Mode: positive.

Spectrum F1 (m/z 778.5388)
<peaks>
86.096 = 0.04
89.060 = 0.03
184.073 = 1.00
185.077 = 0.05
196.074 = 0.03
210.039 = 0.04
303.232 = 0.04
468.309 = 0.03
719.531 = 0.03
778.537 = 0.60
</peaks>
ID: phosphatidylcholine; PC 36:6; C44H76NO8P; [M+H]+. Only the total of carbons and double bonds is known. tR 14.6 min.
Peaks:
- 86.096 = C5H12N+
- 778.537 = C44H77NO8P+ precursor

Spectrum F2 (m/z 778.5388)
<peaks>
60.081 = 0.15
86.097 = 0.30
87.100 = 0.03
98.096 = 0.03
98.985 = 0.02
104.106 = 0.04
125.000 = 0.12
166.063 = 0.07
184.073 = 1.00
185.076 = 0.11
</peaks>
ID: phosphatidylcholine; PC 36:6; C44H76NO8P; [M+H]+. tR 14.6 min.
Peaks:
- 60.081 = C3H10N+
- 86.097 = C5H12N+
- 104.106 = C5H14NO+
- 125.000 = C2H6O4P+
- 166.063 = C5H13NO3P+

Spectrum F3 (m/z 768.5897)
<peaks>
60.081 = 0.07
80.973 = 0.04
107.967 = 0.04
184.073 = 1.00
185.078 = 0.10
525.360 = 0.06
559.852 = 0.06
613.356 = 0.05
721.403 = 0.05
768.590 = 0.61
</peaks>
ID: [M+H]+ of PC O-36:4, C44H82NO7P (rule-based lipid annotation). Sum composition; the individual chains are not resolved. tR 14.6 min.
Peaks:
- 60.081 = C3H10N+
- 768.590 = C44H83NO7P+ precursor

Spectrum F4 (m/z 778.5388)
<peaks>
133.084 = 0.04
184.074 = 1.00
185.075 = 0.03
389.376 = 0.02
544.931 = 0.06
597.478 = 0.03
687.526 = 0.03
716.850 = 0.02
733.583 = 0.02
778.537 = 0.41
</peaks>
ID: Lipid: PC 36:6 (C44H76NO8P, [M+H]+). Only the total of carbons and double bonds is known. tR 14.7 min.

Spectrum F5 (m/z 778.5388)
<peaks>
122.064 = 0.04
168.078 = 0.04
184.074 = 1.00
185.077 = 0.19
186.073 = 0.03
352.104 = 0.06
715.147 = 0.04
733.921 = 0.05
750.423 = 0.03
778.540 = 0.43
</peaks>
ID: [M+H]+ of PC 36:6, C44H76NO8P (rule-based lipid annotation). Only the total of carbons and double bonds is known. tR 14.7 min.
Peaks:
- 168.078 = C5H15NO3P+
- 778.540 = C44H77NO8P+ precursor

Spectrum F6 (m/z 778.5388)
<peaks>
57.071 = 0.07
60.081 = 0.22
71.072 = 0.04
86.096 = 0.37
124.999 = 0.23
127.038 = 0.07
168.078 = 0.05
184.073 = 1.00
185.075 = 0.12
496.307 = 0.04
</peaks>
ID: PC 36:6, C44H76NO8P, [M+H]+; phosphatidylcholine by its class-specific fragments. Sum composition; the individual chains are not resolved. tR 14.7 min.
Peaks:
- 60.081 = C3H10N+
- 86.096 = C5H12N+
- 124.999 = C2H6O4P+
- 127.038 = C6H7O3+
- 168.078 = C5H15NO3P+

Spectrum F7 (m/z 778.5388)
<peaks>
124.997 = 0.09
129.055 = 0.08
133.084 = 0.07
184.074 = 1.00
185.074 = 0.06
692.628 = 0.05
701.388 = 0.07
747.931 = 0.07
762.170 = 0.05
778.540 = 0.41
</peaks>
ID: phosphatidylcholine; PC 36:6; C44H76NO8P; [M+H]+. tR 14.7 min.
Peaks:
- 129.055 = C6H9O3+
- 778.540 = C44H77NO8P+ precursor

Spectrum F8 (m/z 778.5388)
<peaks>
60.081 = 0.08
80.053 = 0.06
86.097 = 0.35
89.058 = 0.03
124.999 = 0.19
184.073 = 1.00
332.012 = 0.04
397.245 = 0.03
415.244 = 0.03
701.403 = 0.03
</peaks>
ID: phosphatidylcholine; PC 36:6; C44H76NO8P; [M+H]+. tR 14.7 min.
Peaks:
- 60.081 = C3H10N+
- 86.097 = C5H12N+
- 124.999 = C2H6O4P+

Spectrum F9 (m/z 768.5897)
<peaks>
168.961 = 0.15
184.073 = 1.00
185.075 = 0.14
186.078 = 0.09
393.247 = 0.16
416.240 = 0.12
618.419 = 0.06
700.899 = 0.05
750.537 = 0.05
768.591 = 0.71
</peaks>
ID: [M+H]+ of PC O-36:4, C44H82NO7P (rule-based lipid annotation). tR 14.7 min.

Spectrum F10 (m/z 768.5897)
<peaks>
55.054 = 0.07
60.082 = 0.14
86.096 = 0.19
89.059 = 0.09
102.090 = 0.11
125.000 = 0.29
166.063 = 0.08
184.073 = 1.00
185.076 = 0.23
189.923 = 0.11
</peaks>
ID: Lipid: PC O-36:4 (C44H82NO7P, [M+H]+). tR 14.7 min.
Peaks:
- 55.054 = C4H7+
- 86.096 = C5H12N+
- 102.090 = C5H12NO+
- 125.000 = C2H6O4P+
- 166.063 = C5H13NO3P+

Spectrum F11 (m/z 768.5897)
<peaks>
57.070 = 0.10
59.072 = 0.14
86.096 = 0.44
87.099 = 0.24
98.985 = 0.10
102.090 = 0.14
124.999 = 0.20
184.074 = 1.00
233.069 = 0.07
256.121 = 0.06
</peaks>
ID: ether phosphatidylcholine; PC O-36:4; C44H82NO7P; [M+H]+. Only the total of carbons and double bonds is known. tR 14.7 min.
Peaks:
- 57.070 = C4H9+
- 86.096 = C5H12N+
- 98.985 = H4O4P+
- 124.999 = C2H6O4P+

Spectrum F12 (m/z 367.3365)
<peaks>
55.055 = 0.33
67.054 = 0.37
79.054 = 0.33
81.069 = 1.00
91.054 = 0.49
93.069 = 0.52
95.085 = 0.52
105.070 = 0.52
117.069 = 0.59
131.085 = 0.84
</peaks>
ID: Composition C27H43+; not identified further. Confidence 0.99. tR 14.8 min.
Chance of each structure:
- 22R-hydroxycholesterol (LMST01010086), CC(C)CCC(O)C(C)C1CCC2C3CC=C4CC(O)CCC4(C)C3CCC12C as [M+H-2H2O]+: 0.21
- 25-Hydroxycholesterol, CC(CCCC(C)(C)O)C1CCC2C3CC=C4CC(O)CCC4(C)C3CCC12C as [M+H-2H2O]+: 0.12
- 7alpha-Hydroxycholesterol, CC(C)CCCC(C)C1CCC2C3C(O)C=C4CC(O)CCC4(C)C3CCC12C as [M+H-2H2O]+: 0.09
- cholest-5-ene-3beta,24-diol, CC(C)C(O)CCC(C)C1CCC2C3CC=C4CC(O)CCC4(C)C3CCC12C as [M+H-2H2O]+: 0.08
- CC(C)CCCC(C)C1CCC2C3C=CC4=CC=CCC4(C)C3CCC12C as [M+H]+: 0.06
- other: 0.44
Peaks:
- 55.055 = C4H7+
- 67.054 = C5H7+
- 79.054 = C6H7+
- 81.069 = C6H9+
- 91.054 = C7H7+
- 93.069 = C7H9+
- 95.085 = C7H11+
- 105.070 = C8H9+
- 131.085 = C10H11+

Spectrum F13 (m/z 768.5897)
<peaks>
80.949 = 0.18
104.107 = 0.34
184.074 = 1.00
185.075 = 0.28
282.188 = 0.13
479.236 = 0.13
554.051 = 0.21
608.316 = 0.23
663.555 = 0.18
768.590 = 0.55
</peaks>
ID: ether phosphatidylcholine; PC O-36:4; C44H82NO7P; [M+H]+. Only the total of carbons and double bonds is known. tR 14.9 min.
Peaks:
- 104.107 = C5H14NO+
- 768.590 = C44H83NO7P+ precursor

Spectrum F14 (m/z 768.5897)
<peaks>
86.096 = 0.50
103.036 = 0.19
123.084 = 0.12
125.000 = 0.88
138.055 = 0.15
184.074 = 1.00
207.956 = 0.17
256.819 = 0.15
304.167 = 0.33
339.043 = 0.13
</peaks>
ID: [M+H]+ of PC O-36:4, C44H82NO7P (rule-based lipid annotation). tR 14.9 min.
Peaks:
- 86.096 = C5H12N+
- 125.000 = C2H6O4P+
- 138.055 = C7H8NO2+
- 304.167 = C14H27NO4P+

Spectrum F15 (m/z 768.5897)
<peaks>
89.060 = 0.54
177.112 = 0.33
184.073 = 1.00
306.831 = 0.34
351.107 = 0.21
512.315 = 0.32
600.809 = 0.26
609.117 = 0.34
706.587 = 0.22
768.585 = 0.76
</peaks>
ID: Level 3: PC O-36:4 | C44H82NO7P | [M+H]+. tR 14.9 min.
Peaks:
- 512.315 = C27H47NO6P+
- 768.585 = C44H83NO7P+ precursor

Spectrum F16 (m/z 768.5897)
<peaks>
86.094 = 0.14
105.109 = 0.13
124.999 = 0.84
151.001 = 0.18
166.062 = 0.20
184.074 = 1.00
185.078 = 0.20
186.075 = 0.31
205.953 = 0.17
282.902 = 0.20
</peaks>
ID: Level 3: PC O-36:4 | C44H82NO7P | [M+H]+. Only the total of carbons and double bonds is known. tR 14.9 min.
Peaks:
- 124.999 = C2H6O4P+
- 166.062 = C5H13NO3P+

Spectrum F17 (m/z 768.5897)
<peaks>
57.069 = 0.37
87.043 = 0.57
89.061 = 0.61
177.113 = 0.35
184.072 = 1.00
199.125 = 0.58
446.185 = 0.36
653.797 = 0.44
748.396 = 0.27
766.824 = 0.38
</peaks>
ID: Level 3: PC O-36:4 | C44H82NO7P | [M+H]+. Only the total of carbons and double bonds is known. tR 15.0 min.
Peaks:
- 57.069 = C4H9+
- 87.043 = C4H7O2+

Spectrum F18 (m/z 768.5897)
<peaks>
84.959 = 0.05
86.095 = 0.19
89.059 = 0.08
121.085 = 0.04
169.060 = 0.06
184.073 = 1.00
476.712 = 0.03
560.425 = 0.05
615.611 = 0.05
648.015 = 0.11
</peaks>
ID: Lipid: PC O-36:4 (C44H82NO7P, [M+H]+). Sum composition; the individual chains are not resolved. tR 15.0 min.
Peaks:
- 121.085 = C5H13O3+

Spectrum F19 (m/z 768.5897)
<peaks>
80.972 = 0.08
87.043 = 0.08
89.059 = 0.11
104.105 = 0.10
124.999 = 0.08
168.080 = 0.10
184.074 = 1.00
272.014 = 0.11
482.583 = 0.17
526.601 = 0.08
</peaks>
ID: Level 3: PC O-36:4 | C44H82NO7P | [M+H]+. tR 15.0 min.
Peaks:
- 124.999 = C2H6O4P+
- 168.080 = C12H10N+

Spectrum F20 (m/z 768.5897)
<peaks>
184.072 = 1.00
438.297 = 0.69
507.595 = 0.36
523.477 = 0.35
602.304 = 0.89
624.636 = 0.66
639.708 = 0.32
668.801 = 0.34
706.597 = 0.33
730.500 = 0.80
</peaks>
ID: [M+H]+ of PC O-36:4, C44H82NO7P (rule-based lipid annotation). Sum composition; the individual chains are not resolved. tR 15.0 min.
Peaks:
- 438.297 = C21H45NO6P+

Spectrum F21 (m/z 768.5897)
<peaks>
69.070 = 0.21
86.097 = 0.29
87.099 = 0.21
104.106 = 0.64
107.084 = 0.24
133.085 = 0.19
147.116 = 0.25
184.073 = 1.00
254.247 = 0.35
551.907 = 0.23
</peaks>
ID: Level 3: PC O-36:4 | C44H82NO7P | [M+H]+. Only the total of carbons and double bonds is known. tR 15.0 min.
Peaks:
- 69.070 = C5H9+
- 86.097 = C5H12N+
- 104.106 = C5H14NO+
- 147.116 = C11H15+
- 254.247 = C16H32NO+

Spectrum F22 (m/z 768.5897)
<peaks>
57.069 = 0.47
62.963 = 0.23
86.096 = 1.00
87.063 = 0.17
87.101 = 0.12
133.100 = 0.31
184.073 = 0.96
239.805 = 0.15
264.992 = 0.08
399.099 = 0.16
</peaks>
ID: [M+H]+ of PC O-36:4, C44H82NO7P (rule-based lipid annotation). tR 15.0 min.
Peaks:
- 86.096 = C5H12N+
- 133.100 = C10H13+

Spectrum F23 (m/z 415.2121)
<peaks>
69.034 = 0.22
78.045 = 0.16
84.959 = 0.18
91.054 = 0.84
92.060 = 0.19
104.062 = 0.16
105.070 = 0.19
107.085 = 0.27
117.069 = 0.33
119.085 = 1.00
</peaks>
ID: Composition C24H31O6+; not identified further. Confidence 0.97. tR 15.4 min.
Chance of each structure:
- Dimethyldibenzylidene sorbitol, Cc1ccc(C2OC3COC(c4ccc(C)c(C)c4)OC3C(C(O)CO)O2)cc1C as [M+H]+: 0.12
- Schizandrin, COc1cc2c(c(OC)c1OC)-c1c(cc(OC)c(OC)c1OC)CC(C)(O)C(C)C2 as [M+H-H2O]+: 0.05
- other: 0.83
Peaks:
- 69.034 = C4H5O+
- 91.054 = C7H7+
- 104.062 = C8H8+•
- 105.070 = C8H9+
- 107.085 = C8H11+
- 117.069 = C9H9+
- 119.085 = C9H11+

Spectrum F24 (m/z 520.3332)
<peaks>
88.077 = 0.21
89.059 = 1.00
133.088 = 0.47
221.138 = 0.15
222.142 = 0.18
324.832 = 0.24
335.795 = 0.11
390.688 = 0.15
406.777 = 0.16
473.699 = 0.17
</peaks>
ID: Composition C22H50NO12+; not identified further. Confidence 0.98. tR 15.4 min.
Peaks:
- 89.059 = C4H9O2+
- 221.138 = C10H21O5+

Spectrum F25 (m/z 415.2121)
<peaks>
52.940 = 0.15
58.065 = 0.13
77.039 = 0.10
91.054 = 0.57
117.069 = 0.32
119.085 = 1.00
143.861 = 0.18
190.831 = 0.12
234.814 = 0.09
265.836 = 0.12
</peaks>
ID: Composition C24H31O6+; not identified further. Confidence 0.98. tR 15.4 min.
Chance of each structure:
- Schizandrin, COc1cc2c(c(OC)c1OC)-c1c(cc(OC)c(OC)c1OC)CC(C)(O)C(C)C2 as [M+H-H2O]+: 0.22
- Dimethyldibenzylidene sorbitol, Cc1ccc(C2OC3COC(c4ccc(C)c(C)c4)OC3C(C(O)CO)O2)cc1C as [M+H]+: 0.06
- CCc1ccc(C2OC3COC(c4ccc(CC)cc4)OC3C(C(O)CO)O2)cc1 as [M+H]+: 0.03
- other: 0.69
Peaks:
- 77.039 = C6H5+
- 91.054 = C7H7+
- 117.069 = C9H9+
- 119.085 = C9H11+

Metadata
Sample origin: Tunicata
Instrument: 6545 Q-TOF LC/MS
Preparation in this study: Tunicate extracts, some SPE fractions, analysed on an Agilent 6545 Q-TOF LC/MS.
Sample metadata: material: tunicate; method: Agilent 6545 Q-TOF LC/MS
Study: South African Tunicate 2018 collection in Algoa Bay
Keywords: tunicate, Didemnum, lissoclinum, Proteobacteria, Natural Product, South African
